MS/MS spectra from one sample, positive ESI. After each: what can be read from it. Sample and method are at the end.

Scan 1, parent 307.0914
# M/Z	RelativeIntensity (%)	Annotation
130.0652	43	C9H8N+
132.0439	27	C8H6NO+
132.0793	14
157.0755	89	C10H9N2+
158.0597	100	C10H8NO+
159.0911	27	C10H11N2+
175.0853	47	C10H11N2O+
185.0708	17	C11H9N2O+
203.0813	28	C11H11N2O2+
227.0809	17	C13H11N2O2+
Call: Likely formula C14H14N2O6 ([M+H]+, ion C14H15N2O6+). Eluted at 0.5 min.

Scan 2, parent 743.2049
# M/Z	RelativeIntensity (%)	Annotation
163.0407	10
303.0486	100	C15H11O7+
304.0552	16
313.1080	7	C18H17O5+
357.1036	17	C12H21O12+
357.1490	12	C24H21O3+
358.1526	7
377.0848	10	C18H17O9+
387.1624	9	C18H27O9+
389.1327	19	C31H17+
Call: Composition C32H39O20+; not identified further. Eluted at 2.1 min.

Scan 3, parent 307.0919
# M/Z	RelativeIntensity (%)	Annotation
130.0652	49	C9H8N+
132.0451	24	C8H6NO+
157.0757	100	C10H9N2+
158.0602	78	C10H8NO+
159.0906	21	C10H11N2+
175.0860	40	C10H11N2O+
177.0558	24
185.0713	19	C11H9N2O+
203.0810	73	C11H11N2O2+
227.0811	15	C13H11N2O2+
Call: Likely formula C14H14N2O6 ([M+H]+, ion C14H15N2O6+). Eluted at 1.9 min.

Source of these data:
Organism or sample type: Solanum lycopersicum
Instrument: maXis
Preparation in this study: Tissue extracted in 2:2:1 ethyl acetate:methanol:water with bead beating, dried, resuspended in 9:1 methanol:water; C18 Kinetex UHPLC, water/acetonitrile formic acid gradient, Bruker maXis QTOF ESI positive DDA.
Material: petiole
Method: maXis QTOF, C18, positive mode
Dataset: 3D Nightshade MaXis
MassIVE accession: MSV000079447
